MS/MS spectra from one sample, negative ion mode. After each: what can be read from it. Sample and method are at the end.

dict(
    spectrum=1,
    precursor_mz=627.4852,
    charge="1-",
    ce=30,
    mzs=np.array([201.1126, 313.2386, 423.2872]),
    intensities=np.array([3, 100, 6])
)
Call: The ion is C36H67O8-. RT 93 s.
Annotated peaks: 313.2386 = C18H33O4-

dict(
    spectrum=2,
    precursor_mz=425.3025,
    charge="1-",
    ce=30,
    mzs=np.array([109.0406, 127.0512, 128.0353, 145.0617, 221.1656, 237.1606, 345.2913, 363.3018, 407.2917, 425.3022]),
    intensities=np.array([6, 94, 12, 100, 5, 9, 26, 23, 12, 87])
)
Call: C23H41N2O5-; most likely C23H42N2O5 as [M-H]-. No structure assigned. Class: Carboxylic acids and derivatives. RT 93 s.
Ranked candidates for C23H42N2O5 [M-H]-: CCCCCCCCC1OC1CCCCCCCC(=O)NC(CCC(N)=O)C(=O)O (in silico): 5%; other: 95%
Annotated peaks: 109.0406 = C5H5N2O-; 127.0512 = C5H7N2O2-; 128.0353 = C5H6NO3-; 145.0617 = C5H9N2O3-; 221.1656 = C13H21N2O-; 237.1606 = C13H21N2O2- (loss of C10H20O3); 345.2913 = C22H37N2O- (loss of CH4O4); 363.3018 = C22H39N2O2- (loss of CH2O3); 407.2917 = C23H39N2O4- (loss of H2O); 425.3022 = C23H41N2O5- precursor

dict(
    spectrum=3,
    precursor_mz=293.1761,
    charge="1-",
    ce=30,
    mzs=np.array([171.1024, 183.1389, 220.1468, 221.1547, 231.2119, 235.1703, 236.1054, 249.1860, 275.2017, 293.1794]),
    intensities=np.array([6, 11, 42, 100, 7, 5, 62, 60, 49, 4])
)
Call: C17H25O4-; most likely C17H26O4 as [M-H]-. No structure assigned. RT 93 s.
Ranked candidates for C17H26O4 [M-H]-: CC(C)(C)C1=CC(O)(CCC(=O)O)C=C(C(C)(C)C)C1=O: 10%; other: 90%
Annotated peaks: 171.1024 = C9H15O3- (loss of C8H10O); 183.1389 = C11H19O2- (loss of C6H6O2); 220.1468 = C14H20O2-•; 221.1547 = C14H21O2- (loss of C3H4O2); 235.1703 = C15H23O2- (loss of C2H2O2); 236.1054 = C13H16O4-•; 249.1860 = C16H25O2- (loss of CO2); 293.1794 = C17H25O4- precursor

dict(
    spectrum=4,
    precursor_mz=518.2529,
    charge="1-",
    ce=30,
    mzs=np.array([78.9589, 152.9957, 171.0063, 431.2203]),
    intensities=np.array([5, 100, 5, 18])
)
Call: [M-H]- of LPS 18:3, C24H42NO9P. RT 94 s.
Annotated peaks: 78.9589 = O3P-; 152.9957 = C3H6O5P-; 171.0063 = C3H8O6P-; 431.2203 = C21H36O7P- (loss of C3H5NO2)

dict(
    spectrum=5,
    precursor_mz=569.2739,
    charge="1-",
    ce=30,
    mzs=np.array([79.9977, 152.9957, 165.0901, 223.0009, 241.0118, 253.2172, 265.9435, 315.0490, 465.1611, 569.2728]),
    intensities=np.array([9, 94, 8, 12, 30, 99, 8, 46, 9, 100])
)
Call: lysophosphatidylinositol; LPI 16:1; C25H47O12P; [M-H]-. RT 94 s.
Annotated peaks: 152.9957 = C3H6O5P-; 223.0009 = C6H8O7P-; 241.0118 = C6H10O8P-; 253.2172 = C16H29O2-; 315.0490 = C9H16O10P-; 569.2728 = C25H46O12P- precursor

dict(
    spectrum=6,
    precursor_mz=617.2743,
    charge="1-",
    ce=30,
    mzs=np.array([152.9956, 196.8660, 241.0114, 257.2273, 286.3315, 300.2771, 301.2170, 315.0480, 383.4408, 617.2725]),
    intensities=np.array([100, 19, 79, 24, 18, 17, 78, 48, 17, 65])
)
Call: Fragments are those of a lysophosphatidylinositol. Mass fits LPI 20:5, C29H47O12P, as [M-H]-. RT 95 s.
Annotated peaks: 152.9956 = C3H6O5P-; 241.0114 = C6H10O8P-; 257.2273 = C19H29-; 301.2170 = C20H29O2-; 315.0480 = C9H16O10P-; 617.2725 = C29H46O12P- precursor

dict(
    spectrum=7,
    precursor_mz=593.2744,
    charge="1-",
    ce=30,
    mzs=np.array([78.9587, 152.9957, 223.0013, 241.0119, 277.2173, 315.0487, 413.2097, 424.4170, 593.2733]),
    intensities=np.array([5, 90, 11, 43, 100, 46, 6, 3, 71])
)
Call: [M-H]- of LPI 18:3, C27H47O12P (rule-based lipid annotation). Double-bond position and branching are not determined. RT 95 s.
Annotated peaks: 78.9587 = O3P-; 152.9957 = C3H6O5P-; 223.0013 = C6H8O7P-; 241.0119 = C6H10O8P-; 277.2173 = C18H29O2-; 315.0487 = C9H16O10P-; 413.2097 = C21H34O6P- (loss of C6H12O6); 593.2733 = C27H46O12P- precursor

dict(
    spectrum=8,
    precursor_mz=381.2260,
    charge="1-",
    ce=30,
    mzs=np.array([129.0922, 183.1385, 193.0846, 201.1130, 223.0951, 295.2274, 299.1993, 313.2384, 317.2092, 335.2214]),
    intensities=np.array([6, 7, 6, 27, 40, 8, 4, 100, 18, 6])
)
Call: The ion is C19H34NaO6-. Class: Fatty Acyls. This ion alone may not settle the call. RT 96 s.
Annotated peaks: 129.0922 = C7H13O2-; 183.1385 = C11H19O2- (loss of C8H15NaO4); 193.0846 = C9H14NaO3- (loss of C10H20O3); 201.1130 = C10H17O4- (loss of C9H17NaO2); 223.0951 = C10H16NaO4- (loss of C9H18O2); 295.2274 = C18H31O3- (loss of CH3NaO3); 313.2384 = C18H33O4- (loss of CHNaO2); 317.2092 = C18H30NaO3- (loss of CH2O2 + H2O); 335.2214 = C18H32NaO4- (loss of CH2O2)

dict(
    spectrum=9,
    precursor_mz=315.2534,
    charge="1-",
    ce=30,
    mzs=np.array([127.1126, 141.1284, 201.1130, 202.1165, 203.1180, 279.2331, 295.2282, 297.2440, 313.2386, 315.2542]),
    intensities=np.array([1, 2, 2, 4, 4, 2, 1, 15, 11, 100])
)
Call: Tentative: 9,10-Dihydroxystearic acid (C18H36O4, [M-H]-), CCCCCCCCC(O)C(O)CCCCCCCC(=O)O, or a close isomer. Shorthand FA 18:0;O2. Chain isomers are possible. Compound class: Lipids and lipid-like molecules / Fatty Acyls. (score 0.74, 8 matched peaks). RT 96 s.
Annotated peaks: 127.1126 = C8H15O- (loss of C10H20O3); 141.1284 = C9H17O- (loss of C9H18O3); 201.1130 = C10H17O4- (loss of C8H18); 279.2331 = C18H31O2- (loss of 2 H2O); 297.2440 = C18H33O3- (loss of H2O); 315.2542 = C18H35O4- precursor

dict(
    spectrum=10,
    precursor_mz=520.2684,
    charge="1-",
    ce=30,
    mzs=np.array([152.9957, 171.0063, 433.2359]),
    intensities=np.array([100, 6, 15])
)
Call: The ion is C24H43NO9P-. Class: Glycerophospholipids. RT 96 s.
Annotated peaks: 152.9957 = C3H6O5P-; 171.0063 = C3H8O6P-; 433.2359 = C21H38O7P- (loss of C3H5NO2)

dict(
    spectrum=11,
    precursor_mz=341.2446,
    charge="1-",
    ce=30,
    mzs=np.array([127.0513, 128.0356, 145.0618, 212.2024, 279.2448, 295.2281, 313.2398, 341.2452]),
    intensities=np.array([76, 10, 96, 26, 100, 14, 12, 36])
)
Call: C18H33N2O4-; most likely C18H34N2O4 as [M-H]-. No structure assigned. RT 96 s.
Ranked candidates for C18H34N2O4 [M-H]-: 5-amino-5-oxo-2-(tridecanoylamino)pentanoic acid, CCCCCCCCCCCCC(=O)NC(CCC(N)=O)C(=O)O (in silico): 15%; other: 85%
Annotated peaks: 127.0513 = C5H7N2O2-; 128.0356 = C5H6NO3-; 145.0618 = C5H9N2O3- (loss of C13H24O); 212.2024 = C13H26NO- (loss of C5H7NO3); 279.2448 = C17H31N2O- (loss of CH2O3); 341.2452 = C18H33N2O4- precursor

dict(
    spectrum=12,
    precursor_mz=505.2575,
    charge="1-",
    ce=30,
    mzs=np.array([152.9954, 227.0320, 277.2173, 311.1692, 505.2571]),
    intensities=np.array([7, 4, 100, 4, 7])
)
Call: Lipid: LPG 18:3 (C24H43O9P, [M-H]-). RT 96 s.
Annotated peaks: 152.9954 = C3H6O5P-; 277.2173 = C18H29O2-; 505.2571 = C24H42O9P- precursor

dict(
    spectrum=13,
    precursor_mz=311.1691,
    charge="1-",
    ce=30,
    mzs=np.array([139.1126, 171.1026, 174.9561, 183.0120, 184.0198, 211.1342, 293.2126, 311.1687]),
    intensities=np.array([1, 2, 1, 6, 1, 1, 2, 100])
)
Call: C17H27O3S-; most likely C17H28O3S as [M-H]-. No structure assigned. Class: Benzene and substituted derivatives. RT 97 s.
Ranked candidates for C17H28O3S [M-H]-: 4-undecan-2-ylbenzenesulfonic acid, CCCCCCCCCC(C)c1ccc(S(=O)(=O)O)cc1: 8%; 4-undecan-3-ylbenzenesulfonic acid, CCCCCCCCC(CC)c1ccc(S(=O)(=O)O)cc1: 6%; other: 86%
Annotated peaks: 139.1126 = C9H15O- (loss of C8H12O2S); 171.1026 = C9H15O3- (loss of C8H12S); 183.0120 = C8H7O3S- (loss of C9H20); 184.0198 = C8H8O3S-•; 211.1342 = C12H19O3- (loss of C5H8S); 311.1687 = C17H27O3S- precursor

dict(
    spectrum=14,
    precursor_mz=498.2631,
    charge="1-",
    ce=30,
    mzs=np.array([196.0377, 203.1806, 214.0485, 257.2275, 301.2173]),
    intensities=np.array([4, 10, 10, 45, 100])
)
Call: Fragments are those of a lysophosphatidylethanolamine. Mass fits LPE 20:5, C25H42NO7P, as [M-H]-. RT 98 s.
Annotated peaks: 203.1806 = C15H23-; 214.0485 = C5H13NO6P-; 257.2275 = C19H29-; 301.2173 = C20H29O2- (loss of C5H12NO5P)

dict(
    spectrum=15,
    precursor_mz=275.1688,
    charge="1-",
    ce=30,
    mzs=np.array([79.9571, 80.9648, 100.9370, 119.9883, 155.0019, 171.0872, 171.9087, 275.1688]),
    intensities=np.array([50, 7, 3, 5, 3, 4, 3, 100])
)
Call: C14H27O3S-; most likely C14H28O3S as [M-H]-. No structure assigned. Class: Organic sulfonic acids and derivatives. RT 98 s.
Ranked candidates for C14H28O3S [M-H]-: tetradec-1-ene-1-sulfonic acid, CCCCCCCCCCCCC=CS(=O)(=O)O: 44%; other: 56%
Annotated peaks: 80.9648 = HO3S- (loss of C14H26); 275.1688 = C14H27O3S- precursor

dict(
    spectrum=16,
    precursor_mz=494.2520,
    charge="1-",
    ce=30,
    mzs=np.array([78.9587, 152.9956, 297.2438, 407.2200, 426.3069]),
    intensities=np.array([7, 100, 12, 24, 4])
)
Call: The ion is C22H41NO9P-. Class: Glycerophospholipids. RT 101 s.
Annotated peaks: 78.9587 = O3P-; 152.9956 = C3H6O5P-; 297.2438 = C18H33O3- (loss of C4H8NO6P); 407.2200 = C19H36O7P- (loss of C3H5NO2)

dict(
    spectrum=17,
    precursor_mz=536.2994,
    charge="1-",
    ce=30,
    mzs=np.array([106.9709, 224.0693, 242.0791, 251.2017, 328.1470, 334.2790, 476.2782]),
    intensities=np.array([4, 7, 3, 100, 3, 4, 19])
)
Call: Fragments are those of a lysophosphatidylcholine. Mass fits LPC 16:2, C24H46NO7P, as [M+HCOO]-. Double-bond position and branching are not determined. RT 102 s.
Annotated peaks: 224.0693 = C7H15NO5P-; 251.2017 = C16H27O2-; 476.2782 = C23H43NO7P- (loss of C2H4O2)

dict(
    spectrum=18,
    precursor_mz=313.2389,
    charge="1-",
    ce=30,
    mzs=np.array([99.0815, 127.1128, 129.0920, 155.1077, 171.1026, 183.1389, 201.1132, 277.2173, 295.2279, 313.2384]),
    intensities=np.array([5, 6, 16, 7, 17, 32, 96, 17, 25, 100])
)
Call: The ion is C18H33O4-. Class: Fatty Acyls. May be an in-source fragment. RT 102 s.
Annotated peaks: 99.0815 = C6H11O-; 127.1128 = C8H15O- (loss of C10H18O3); 129.0920 = C7H13O2- (loss of C11H20O2); 155.1077 = C9H15O2- (loss of C9H18O2); 171.1026 = C9H15O3- (loss of C9H18O); 183.1389 = C11H19O2- (loss of C7H14O2); 201.1132 = C10H17O4- (loss of C8H16); 277.2173 = C18H29O2- (loss of 2 H2O); 295.2279 = C18H31O3- (loss of H2O); 313.2384 = C18H33O4- precursor

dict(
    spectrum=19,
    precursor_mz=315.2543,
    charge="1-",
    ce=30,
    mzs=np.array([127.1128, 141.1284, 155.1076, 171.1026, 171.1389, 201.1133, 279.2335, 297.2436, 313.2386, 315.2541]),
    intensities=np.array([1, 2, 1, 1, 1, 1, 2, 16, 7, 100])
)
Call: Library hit: 9,10-Dihydroxystearic acid; C18H36O4; [M-H]-; CCCCCCCCC(O)C(O)CCCCCCCC(=O)O. In shorthand, FA 18:0;O2. Chain isomers are possible. Compound class: Fatty Acyls. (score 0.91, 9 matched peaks). RT 103 s.
Annotated peaks: 127.1128 = C8H15O- (loss of C10H20O3); 141.1284 = C9H17O- (loss of C9H18O3); 155.1076 = C9H15O2- (loss of C9H20O2); 171.1026 = C9H15O3- (loss of C9H20O); 171.1389 = C10H19O2- (loss of C8H16O2); 201.1133 = C10H17O4- (loss of C8H18); 279.2335 = C18H31O2- (loss of 2 H2O); 297.2436 = C18H33O3- (loss of H2O); 315.2541 = C18H35O4- precursor

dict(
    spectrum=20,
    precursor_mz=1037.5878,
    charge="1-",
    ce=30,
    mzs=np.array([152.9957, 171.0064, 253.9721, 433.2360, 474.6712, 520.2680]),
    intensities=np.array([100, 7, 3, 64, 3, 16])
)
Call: Unknown. RT 103 s.

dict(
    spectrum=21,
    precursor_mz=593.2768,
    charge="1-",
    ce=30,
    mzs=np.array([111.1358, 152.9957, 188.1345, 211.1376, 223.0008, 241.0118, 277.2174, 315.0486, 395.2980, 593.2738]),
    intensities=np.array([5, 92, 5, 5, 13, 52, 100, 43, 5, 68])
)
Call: Level 3: LPI 18:3 | C27H47O12P | [M-H]-. Double-bond position and branching are not determined. RT 103 s.
Annotated peaks: 152.9957 = C3H6O5P-; 223.0008 = C6H8O7P-; 241.0118 = C6H10O8P-; 277.2174 = C18H29O2-; 315.0486 = C9H16O10P-; 593.2738 = C27H46O12P- precursor

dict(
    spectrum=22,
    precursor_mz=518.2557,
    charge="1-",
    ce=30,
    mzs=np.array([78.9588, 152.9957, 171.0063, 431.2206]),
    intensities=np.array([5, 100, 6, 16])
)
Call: [M-H]- of LPS 18:3, C24H42NO9P. RT 103 s.
Annotated peaks: 78.9588 = O3P-; 152.9957 = C3H6O5P-; 171.0063 = C3H8O6P-; 431.2206 = C21H36O7P- (loss of C3H5NO2)

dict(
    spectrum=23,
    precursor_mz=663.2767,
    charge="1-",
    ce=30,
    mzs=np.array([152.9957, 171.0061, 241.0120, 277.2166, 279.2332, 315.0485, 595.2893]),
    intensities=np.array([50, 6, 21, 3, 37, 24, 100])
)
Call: The ion is C28H49NaO14P-. Class: Glycerophospholipids. This ion alone may not settle the call. RT 105 s.
Annotated peaks: 279.2332 = C18H31O2-; 595.2893 = C27H48O12P- (loss of CHNaO2)

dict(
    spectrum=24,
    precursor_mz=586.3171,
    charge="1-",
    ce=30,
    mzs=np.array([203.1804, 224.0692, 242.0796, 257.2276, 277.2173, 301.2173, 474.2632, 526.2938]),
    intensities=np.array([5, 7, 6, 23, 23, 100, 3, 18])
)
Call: Lipid: LPC 20:5 (C28H48NO7P, [M+HCOO]-). RT 106 s.
Annotated peaks: 203.1804 = C15H23-; 224.0692 = C7H15NO5P-; 242.0796 = C7H17NO6P-; 257.2276 = C19H29-; 277.2173 = C18H29O2-; 301.2173 = C20H29O2-; 526.2938 = C27H45NO7P- (loss of C2H4O2)

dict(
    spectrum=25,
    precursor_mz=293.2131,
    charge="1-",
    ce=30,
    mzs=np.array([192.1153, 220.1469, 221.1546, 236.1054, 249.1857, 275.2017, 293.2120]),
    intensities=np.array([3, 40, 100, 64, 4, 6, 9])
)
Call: C18H29O3-; most likely C18H30O3 as [M-H]-. No structure assigned. RT 107 s.
Annotated peaks: 220.1469 = C14H20O2-•; 221.1546 = C14H21O2- (loss of C4H8O); 249.1857 = C16H25O2- (loss of C2H4O); 275.2017 = C18H27O2- (loss of H2O); 293.2120 = C18H29O3- precursor

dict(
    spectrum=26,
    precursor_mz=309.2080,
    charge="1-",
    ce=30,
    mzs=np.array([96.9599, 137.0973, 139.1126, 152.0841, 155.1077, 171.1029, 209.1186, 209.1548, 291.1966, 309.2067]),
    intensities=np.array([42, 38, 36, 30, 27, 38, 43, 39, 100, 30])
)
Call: The ion is C18H29O4-. RT 107 s.
Annotated peaks: 137.0973 = C9H13O- (loss of C9H16O3); 139.1126 = C9H15O- (loss of C9H14O3); 152.0841 = C9H12O2-•; 155.1077 = C9H15O2- (loss of C9H14O2); 171.1029 = C9H15O3- (loss of C9H14O); 209.1186 = C12H17O3- (loss of C6H12O); 209.1548 = C13H21O2- (loss of C5H8O2); 291.1966 = C18H27O3- (loss of H2O); 309.2067 = C18H29O4- precursor

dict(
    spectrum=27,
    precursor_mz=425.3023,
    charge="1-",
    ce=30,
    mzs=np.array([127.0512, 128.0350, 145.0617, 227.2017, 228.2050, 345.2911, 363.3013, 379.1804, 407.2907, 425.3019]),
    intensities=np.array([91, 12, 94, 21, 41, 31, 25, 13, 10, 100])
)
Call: C23H41N2O5-; most likely C23H42N2O5 as [M-H]-. No structure assigned. RT 109 s.
Ranked candidates for C23H42N2O5 [M-H]-: CCCCCCCCC1OC1CCCCCCCC(=O)NC(CCC(N)=O)C(=O)O (in silico): 6%; other: 94%
Annotated peaks: 127.0512 = C5H7N2O2-; 128.0350 = C5H6NO3-; 145.0617 = C5H9N2O3-; 227.2017 = C14H27O2- (loss of C9H14N2O3); 345.2911 = C22H37N2O- (loss of CH4O4); 363.3013 = C22H39N2O2- (loss of CH2O3); 407.2907 = C23H39N2O4- (loss of H2O); 425.3019 = C23H41N2O5- precursor

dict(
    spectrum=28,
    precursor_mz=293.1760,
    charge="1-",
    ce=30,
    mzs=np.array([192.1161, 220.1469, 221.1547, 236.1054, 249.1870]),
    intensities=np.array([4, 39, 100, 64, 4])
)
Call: Best formula C15H22O2 as [M+CH3COO]-; not identified further. RT 109 s.
Annotated peaks: 220.1469 = C14H20O2-•; 221.1547 = C14H21O2- (loss of C3H4O2); 236.1054 = C13H16O4-•; 249.1870 = C16H25O2- (loss of CO2)

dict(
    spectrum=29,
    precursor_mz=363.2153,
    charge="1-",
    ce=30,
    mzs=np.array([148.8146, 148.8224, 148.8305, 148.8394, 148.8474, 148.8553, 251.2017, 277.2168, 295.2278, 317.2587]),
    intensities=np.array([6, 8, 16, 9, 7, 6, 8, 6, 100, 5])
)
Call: The ion is C19H32NaO5-. This ion alone may not settle the call. RT 109 s.
Annotated peaks: 251.2017 = C16H27O2- (loss of C3H5NaO3); 277.2168 = C18H29O2- (loss of CH3NaO3); 295.2278 = C18H31O3- (loss of CHNaO2)

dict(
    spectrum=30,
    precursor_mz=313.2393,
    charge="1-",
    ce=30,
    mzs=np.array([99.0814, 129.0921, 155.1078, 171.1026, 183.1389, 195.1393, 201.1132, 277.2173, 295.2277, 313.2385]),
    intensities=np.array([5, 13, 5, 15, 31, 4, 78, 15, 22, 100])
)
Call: The ion is C18H33O4-. Class: Fatty Acyls. RT 110 s.
Annotated peaks: 99.0814 = C6H11O-; 129.0921 = C7H13O2- (loss of C11H20O2); 155.1078 = C9H15O2- (loss of C9H18O2); 171.1026 = C9H15O3- (loss of C9H18O); 183.1389 = C11H19O2- (loss of C7H14O2); 195.1393 = C12H19O2- (loss of C6H14O2); 201.1132 = C10H17O4- (loss of C8H16); 277.2173 = C18H29O2- (loss of 2 H2O); 295.2277 = C18H31O3- (loss of H2O); 313.2385 = C18H33O4- precursor

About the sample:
Species: Helicoverpa armigera
Acquired on: Thermo Fusion Tribrid Orbitrap
Preparation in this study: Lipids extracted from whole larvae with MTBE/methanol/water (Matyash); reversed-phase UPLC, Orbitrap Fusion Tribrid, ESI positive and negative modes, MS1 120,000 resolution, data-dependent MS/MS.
Sample metadata: treatment: artificial diet (control); method: negative mode; medium: artificial diet; time: mid response (12-24 h); material: whole larvae
Dataset: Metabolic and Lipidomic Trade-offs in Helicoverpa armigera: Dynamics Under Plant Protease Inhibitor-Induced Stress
